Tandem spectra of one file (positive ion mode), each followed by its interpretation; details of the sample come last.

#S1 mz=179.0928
TALL [50-100%]: 137.0823 [C6H9N4+ (C2H2O lost)] | MEDIUM [15-50%]: 95.0609 [C5H7N2+ (C3H4N2O lost)] | SHORT [0-15%]: 179.0929 [precursor],161.0823,120.0559 [C6H6N3+ (C2H5NO lost)],110.0717 [C5H8N3+ (C3H3NO lost)],96.0561,69.0453,68.0501 [C4H6N+],56.0138
Identity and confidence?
Ion formula C8H11N4O+; adduct and structure open. Retention 14.1 min.

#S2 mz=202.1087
TALL [50-100%]: 161.0822 [C8H9N4+ (C2H3N lost)] | MEDIUM [15-50%]: 120.0558 [C6H6N3+ (C4H6N2 lost)] | SHORT [0-15%]: 202.1088 [precursor],179.0929,134.0708,121.0635,119.0609,95.0608,93.0453 [C5H5N2+],68.0502 [C4H6N+]
What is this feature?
Ion formula C10H12N5+; adduct and structure open. Retention 14.2 min.

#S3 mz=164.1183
TALL [50-100%]: 164.1183 [precursor],123.0919 [C7H11N2+ (C2H3N lost)] | MEDIUM [15-50%]: 82.0657 [C5H8N+ (C4H6N2 lost)] | SHORT [0-15%]: 132.0558,131.9744,113.9639,91.0291,81.0453,72.9376,55.0550 [C4H7+],55.0380,54.0345
What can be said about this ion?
Ion formula C9H14N3+; adduct and structure open. Retention 14.2 min.

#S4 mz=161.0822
TALL [50-100%]: 161.0822 [precursor],120.0558 [C6H6N3+ (C2H3N lost)],93.0452 [C5H5N2+ (C3H4N2 lost)],68.0501 [C4H6N+ (C4H3N3 lost)] | MEDIUM [15-50%]: 134.0714 [C7H8N3+ (HCN lost)],121.0636 [C6H7N3+•],119.0606 [C7H7N2+ (CH2N2 lost)],96.0448,95.0608 [C5H7N2+ (C3H2N2 lost)],79.0296 [C4H3N2+ (C4H6N2 lost)],54.0345 [C3H4N+] | SHORT [0-15%]: 146.0592,144.0555,137.0583,136.0505,133.0647,132.0556,121.0411,111.0557,110.0603,108.0560 [C5H6N3+ (C3H3N lost)],107.0607 [C6H7N2+ (C2H2N2 lost)],105.0450 [C6H5N2+ (C2H4N2 lost)],94.0530,94.0405 [C4H4N3+ (C4H5N lost)],92.0499 [C6H6N+ (C2H3N3 lost)],81.0453,80.0500 [C5H6N+ (C3H3N3 lost)],80.0373,78.0345 [C5H4N+ (C3H5N3 lost)],69.0454 [C3H5N2+ (C5H4N2 lost)],67.0297 [C3H3N2+ (C5H6N2 lost)],66.0345 [C4H4N+ (C4H5N3 lost)],56.0502,52.0189
Best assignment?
Ion formula C8H9N4+; adduct and structure open. Retention 14.2 min.

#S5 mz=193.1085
TALL [50-100%]: 161.0822 [C8H9N4+ (CH4O lost)] | SHORT [0-15%]: 193.1086 [precursor],179.0918,167.0557,137.0968,134.0719 [C7H8N3+ (C2H5NO lost)],121.0639,120.0560 [C6H6N3+ (C3H7NO lost)],119.0607 [C7H7N2+ (C2H6N2O lost)],111.0557,107.0612,95.0608,93.0452,69.0456,68.0501 [C4H6N+]
Best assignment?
C9H13N4O+; most likely C9H12N4O as [M+H]+. No structure assigned. Retention 14.3 min.

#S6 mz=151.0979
TALL [50-100%]: 151.0972 [precursor],111.0794 | MEDIUM [15-50%]: 124.0873 [C6H10N3+ (HCN lost)],110.0721 [C5H8N3+ (C2H3N lost)],109.0763 [C6H9N2+ (CH2N2 lost)],68.0501 [C4H6N+ (C3H5N3 lost)] | SHORT [0-15%]: 123.0806,110.0793,109.1007,109.0649,105.0703,95.0859,95.0495,84.0560 [C3H6N3+ (C4H5N lost)],83.0609 [C4H7N2+ (C3H4N2 lost)],82.0658 [C5H8N+ (C2H3N3 lost)],82.0530,81.0704,75.0445,70.0655 [C4H8N+ (C3H3N3 lost)],69.0579,69.0450 [C3H5N2+ (C4H6N2 lost)],55.0553
Which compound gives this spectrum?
Ion formula C7H11N4+; adduct and structure open. Retention 14.3 min.

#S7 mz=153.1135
TALL [50-100%]: 153.1135 [precursor] | MEDIUM [15-50%]: 112.0873 [C5H10N3+ (C2H3N lost)],70.0657 [C4H8N+ (C3H5N3 lost)] | SHORT [0-15%]: 136.0868 [C7H10N3+ (NH3 lost)],135.1165,126.1031 [C6H12N3+ (HCN lost)],124.0869 [C6H10N3+ (CH3N lost)],121.0288,111.0918 [C6H11N2+ (CH2N2 lost)],111.0798,110.0715 [C5H8N3+ (C2H5N lost)],109.1018,109.0767 [C6H9N2+ (CH4N2 lost)],107.0863,97.0766 [C5H9N2+ (C2H4N2 lost)],97.0650,95.0607 [C5H7N2+ (C2H6N2 lost)],94.0656 [C6H8N+ (CH5N3 lost)],93.0703,85.0766 [C4H9N2+ (C3H4N2 lost)],84.0815 [C5H10N+ (C2H3N3 lost)],83.0870,83.0609 [C4H7N2+ (C3H6N2 lost)],83.0496,82.0531,81.0705,79.0546,72.0814 [C4H10N+ (C3H3N3 lost)],71.0609 [C3H7N2+ (C4H6N2 lost)],69.0706 [C5H9+ (C2H4N4 lost)],69.0452 [C3H5N2+ (C4H8N2 lost)],68.9431,68.0501 [C4H6N+ (C3H7N3 lost)],59.0608 [C2H7N2+ (C5H6N2 lost)],56.0501 [C3H6N+ (C4H7N3 lost)],55.0550 [C4H7+ (C3H6N4 lost)]
Best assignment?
Ion formula C7H13N4+; adduct and structure open. Retention 14.4 min.

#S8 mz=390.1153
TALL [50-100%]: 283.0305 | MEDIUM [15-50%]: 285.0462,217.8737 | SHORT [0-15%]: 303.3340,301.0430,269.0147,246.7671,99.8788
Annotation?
Unknown. Retention 14.4 min.

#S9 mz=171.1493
TALL [50-100%]: 89.0714 [C3H9N2O+ (C6H10 lost)],72.0450 [C3H6NO+ (C6H13N lost)] | MEDIUM [15-50%]: 171.1492 [precursor],100.1124 [C6H14N+ (C3H5NO lost)],83.0861 [C6H11+ (C3H8N2O lost)] | SHORT [0-15%]: 165.9803,147.9689,131.9746,116.9720,113.9641,113.1077 [C6H13N2+ (C3H6O lost)],111.0919,89.9642,72.9378,72.0813 [C4H10N+ (C5H9NO lost)],69.0704,55.0549 [C4H7+]
Identity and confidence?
C9H19N2O+; most likely C9H18N2O as [M+H]+. No structure assigned. Retention 14.5 min.
Structure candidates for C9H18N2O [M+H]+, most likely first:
- 3-Cyclohexyl-1,1-dimethylurea, CN(C)C(=O)NC1CCCCC1: 0.28
- other: 0.72

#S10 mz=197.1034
TALL [50-100%]: 137.0822 [C6H9N4+ (C2H4O2 lost)],113.0824 [C4H9N4+ (C4H4O2 lost)] | MEDIUM [15-50%]: 179.0927 [C8H11N4O+ (H2O lost)],155.0930 [C6H11N4O+ (C2H2O lost)] | SHORT [0-15%]: 161.0824,138.0661,114.0659,105.0340,97.0283,96.0560 [C4H6N3+],95.0861,95.0608 [C5H7N2+],71.0611 [C3H7N2+],57.0706
Identity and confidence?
C8H13N4O2+; most likely C8H12N4O2 as [M+H]+. No structure assigned. Retention 14.7 min.

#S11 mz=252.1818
TALL [50-100%]: 179.0929 [C8H11N4O+ (C4H11N lost)],137.0823 [C6H9N4+] | MEDIUM [15-50%]: 155.0927 [C6H11N4O+ (C6H11N lost)],113.0826 [C4H9N4+] | SHORT [0-15%]: 228.9996,196.1194 [C8H14N5O+ (C4H8 lost)],190.0142,178.1089 [C8H12N5+ (C4H10O lost)],161.0821,140.1180,96.0560,95.0608,84.0562,72.0446,57.0706 [C4H9+]
What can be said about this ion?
C12H22N5O+; most likely C12H21N5O as [M+H]+. No structure assigned. Retention 14.7 min.

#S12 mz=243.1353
TALL [50-100%]: 161.0822 [C8H9N4+ (C4H6N2 lost)] | MEDIUM [15-50%]: 202.1089 [C10H12N5+ (C2H3N lost)],179.0932 | SHORT [0-15%]: 229.9956,200.0145,149.9560,141.0385,140.9183,120.0562
Best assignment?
Ion formula C12H15N6+; adduct and structure open. Retention 14.7 min.

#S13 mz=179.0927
TALL [50-100%]: 137.0822 [C6H9N4+ (C2H2O lost)],95.0608 [C5H7N2+ (C3H4N2O lost)] | SHORT [0-15%]: 179.0927 [precursor],161.0822 [C8H9N4+ (H2O lost)],120.0559 [C6H6N3+ (C2H5NO lost)],110.0716 [C5H8N3+ (C3H3NO lost)],96.0560,69.0454,68.0501 [C4H6N+]
Identity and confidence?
Ion formula C8H11N4O+; adduct and structure open. Retention 14.7 min.

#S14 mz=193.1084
TALL [50-100%]: 161.0822 [C8H9N4+ (CH4O lost)] | MEDIUM [15-50%]: 120.0558 [C6H6N3+ (C3H7NO lost)] | SHORT [0-15%]: 179.0924 [C8H11N4O+ (CH2 lost)],169.0351,167.0554,137.0825,134.0711,121.0637,119.0606,111.0556,96.0555,96.0448,95.0607 [C5H7N2+ (C4H6N2O lost)],93.0451 [C5H5N2+],69.0454,68.0500 [C4H6N+],57.0705
What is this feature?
C9H13N4O+; most likely C9H12N4O as [M+H]+. No structure assigned. Retention 14.8 min.

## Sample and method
Mass spectrometer: Q Exactive HF
Preparation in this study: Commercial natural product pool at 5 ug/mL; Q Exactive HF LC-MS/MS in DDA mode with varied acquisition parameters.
Run details: material: commercial natural products pool; method: DDA, NCE 40; dose: 5 ug/mL
Title: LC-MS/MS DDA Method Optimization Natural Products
Keywords: Natural compounds, Parameters, DDA
